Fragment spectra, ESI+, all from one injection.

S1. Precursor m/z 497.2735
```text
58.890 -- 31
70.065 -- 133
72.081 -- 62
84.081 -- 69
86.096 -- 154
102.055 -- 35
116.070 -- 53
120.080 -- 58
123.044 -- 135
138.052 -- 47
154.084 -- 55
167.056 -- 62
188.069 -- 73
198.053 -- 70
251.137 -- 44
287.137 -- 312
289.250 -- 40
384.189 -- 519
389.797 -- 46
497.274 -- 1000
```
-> Ion C25H38N4NaO5+, likely [M+Na]+ of C25H38N4O5; structure open. Class: Polypeptides. It comes off at 3.1 min.
Peak formulas, by exact mass: 70.065 = C4H8N+; 72.081 = C4H10N+; 84.081 = C5H10N+; 86.096 = C5H12N+; 102.055 = C4H8NO2+; 116.070 = C5H10NO2+; 120.080 = C8H10N+; 123.044 = C7H7O2+; 138.052 = C5H9NNaO2+; 154.084 = C6H13NNaO2+; 167.056 = C6H7N4O2+; 188.069 = C9H11NNaO2+; 198.053 = C10H9NNaO2+; 251.137 = C11H20N2NaO3+; 287.137 = C14H20N2NaO3+; 289.250 = C18H34NaO+; 384.189 = C19H27N3NaO4+; 497.274 = precursor
Candidates for C25H38N4O5 [M+Na]+, with the chance of each: 7% CCC(C)C(NC(=O)C1CCCN1C(=O)C(Cc1ccccc1)NC(=O)C(N)C(C)C)C(=O)O (in silico); 6% CC(C)CC(NC(=O)C1CCCN1C(=O)C(Cc1ccccc1)NC(=O)C(N)C(C)C)C(=O)O (in silico); 87% not listed

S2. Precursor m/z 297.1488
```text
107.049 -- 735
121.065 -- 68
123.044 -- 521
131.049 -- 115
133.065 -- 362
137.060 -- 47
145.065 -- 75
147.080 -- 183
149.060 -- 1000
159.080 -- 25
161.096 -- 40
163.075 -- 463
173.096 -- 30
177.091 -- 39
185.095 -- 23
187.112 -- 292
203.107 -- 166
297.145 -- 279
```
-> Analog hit: Knemolic acid C | O=C(O)c1c(O)cccc1CCCCCCc1ccccc1 | [M+H-H2O]+ | delta +15.9949 | +O. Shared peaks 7, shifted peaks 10. Ion formula C19H21O3+. The link is tentative. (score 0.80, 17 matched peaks). It comes off at 3.1 min.
Peak formulas, by exact mass: 107.049 = C7H7O+; 121.065 = C8H9O+; 123.044 = C7H7O2+; 131.049 = C9H7O+; 133.065 = C9H9O+; 137.060 = C8H9O2+; 145.065 = C10H9O+; 147.080 = C10H11O+; 149.060 = C9H9O2+; 159.080 = C11H11O+; 161.096 = C11H13O+; 163.075 = C10H11O2+; 177.091 = C11H13O2+; 185.095 = C13H13O+; 203.107 = C13H15O2+ (C6H6O lost); 297.145 = precursor

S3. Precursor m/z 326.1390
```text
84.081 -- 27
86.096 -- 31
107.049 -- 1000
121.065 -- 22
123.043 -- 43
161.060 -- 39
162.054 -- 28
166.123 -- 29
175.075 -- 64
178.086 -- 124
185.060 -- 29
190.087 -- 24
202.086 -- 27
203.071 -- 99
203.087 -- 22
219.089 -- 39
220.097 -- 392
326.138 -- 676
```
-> Ion formula probably C19H20NO4+. It comes off at 3.1 min.
Peak formulas, by exact mass: 107.049 = C7H7O+; 123.043 = C7H7O2+; 175.075 = C11H11O2+; 178.086 = C10H12NO2+; 203.071 = C12H11O3+; 220.097 = C12H14NO3+; 326.138 = precursor

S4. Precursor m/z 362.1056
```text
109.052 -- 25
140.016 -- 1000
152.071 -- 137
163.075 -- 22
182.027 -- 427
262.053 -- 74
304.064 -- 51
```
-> C18H20NO5S+ fits the precursor and fragments; [M+H]+ of C18H19NO5S. Structure not assigned. It comes off at 3.1 min.
Peak formulas, by exact mass: 140.016 = C6H6NOS+; 152.071 = C8H10NO2+; 182.027 = C8H8NO2S+; 262.053 = C13H12NO3S+; 304.064 = C15H14NO4S+ (C3H6O lost)

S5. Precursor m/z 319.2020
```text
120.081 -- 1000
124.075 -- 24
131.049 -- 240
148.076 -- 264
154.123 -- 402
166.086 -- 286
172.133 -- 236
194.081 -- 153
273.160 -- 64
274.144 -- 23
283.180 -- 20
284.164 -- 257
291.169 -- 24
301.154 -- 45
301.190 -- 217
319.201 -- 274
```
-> Ion C18H27N2O3+; neutral C18H26N2O3, RDBE 7; structure open. It comes off at 3.1 min.
Peak formulas, by exact mass: 120.081 = C8H10N+; 131.049 = C9H7O+; 148.076 = C9H10NO+; 154.123 = C9H16NO+; 166.086 = C9H12NO2+; 172.133 = C9H18NO2+; 194.081 = C10H12NO3+; 273.160 = C16H21N2O2+ (C2H6O lost); 284.164 = C18H22NO2+ (H2O + NH3 lost); 301.190 = C18H25N2O2+ (H2O lost); 319.201 = precursor

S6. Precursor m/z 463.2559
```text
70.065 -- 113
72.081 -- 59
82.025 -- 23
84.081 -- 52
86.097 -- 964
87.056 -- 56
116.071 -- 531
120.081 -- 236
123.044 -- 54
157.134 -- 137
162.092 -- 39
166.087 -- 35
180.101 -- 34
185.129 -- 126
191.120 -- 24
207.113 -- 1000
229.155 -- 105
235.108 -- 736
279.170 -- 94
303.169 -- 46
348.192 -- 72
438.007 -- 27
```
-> Ion C23H35N4O6+, likely [M+H]+ of C23H34N4O6; structure open. Class: Polypeptides. It comes off at 3.1 min.
Peak formulas, by exact mass: 70.065 = C4H8N+; 72.081 = C4H10N+; 84.081 = C5H10N+; 86.097 = C5H12N+; 87.056 = C3H7N2O+; 116.071 = C5H10NO2+; 120.081 = C8H10N+; 123.044 = C7H7O2+; 157.134 = C8H17N2O+; 185.129 = C9H17N2O2+; 207.113 = C11H15N2O2+; 229.155 = C11H21N2O3+; 235.108 = C12H15N2O3+; 279.170 = C15H23N2O3+; 303.169 = C17H23N2O3+; 348.192 = C18H26N3O4+
Candidates for C23H34N4O6 [M+H]+, with the chance of each: 7% CCC(C)C(NC(=O)C(Cc1ccccc1)NC(=O)C(N)CO)C(=O)N1CCCC1C(=O)O (in silico); 7% CC(C)CC(NC(=O)C(Cc1ccccc1)NC(=O)C(N)CO)C(=O)N1CCCC1C(=O)O (in silico); 86% not listed

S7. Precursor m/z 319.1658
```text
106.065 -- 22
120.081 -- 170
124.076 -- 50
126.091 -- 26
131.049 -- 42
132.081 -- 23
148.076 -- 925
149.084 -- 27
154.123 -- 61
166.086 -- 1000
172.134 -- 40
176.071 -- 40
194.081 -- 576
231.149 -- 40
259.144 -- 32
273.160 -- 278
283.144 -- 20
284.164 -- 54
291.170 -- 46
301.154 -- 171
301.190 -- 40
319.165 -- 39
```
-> Ion C17H23N2O4+, likely [M+H]+ of C17H22N2O4; structure open. It comes off at 3.2 min.
Peak formulas, by exact mass: 120.081 = C8H10N+; 124.076 = C7H10NO+; 131.049 = C9H7O+; 148.076 = C9H10NO+; 154.123 = C9H16NO+; 166.086 = C9H12NO2+; 194.081 = C10H12NO3+; 231.149 = C14H19N2O+ (C3H4O3 lost); 273.160 = C16H21N2O2+ (CH2O2 lost); 291.170 = C16H23N2O3+ (CO lost); 301.154 = C17H21N2O3+ (H2O lost); 319.165 = precursor

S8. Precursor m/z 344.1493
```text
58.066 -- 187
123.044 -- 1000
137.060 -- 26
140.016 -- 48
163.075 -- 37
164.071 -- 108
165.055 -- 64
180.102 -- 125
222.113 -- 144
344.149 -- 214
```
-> The ion is C19H22NO5+. It comes off at 3.2 min.
Peak formulas, by exact mass: 58.066 = C3H8N+; 123.044 = C7H7O2+; 164.071 = C9H10NO2+; 165.055 = C9H9O3+; 180.102 = C10H14NO2+; 222.113 = C12H16NO3+; 344.149 = precursor

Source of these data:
Sample origin: Homo sapiens
Instrument: Q Exactive
Study design: Pilot metabolomics of people with rheumatoid arthritis on a diet intervention. Feces, blood plasma and blood serum were sampled before (day -14), at start (day 0) and after (day +14) the diet.
Clinical group: rheumatoid arthritis
Material: feces
Treatment: Rox diet
Time: day 0 of diet
Study: Pilot Data - Human Rheumatoid arthritis
Repository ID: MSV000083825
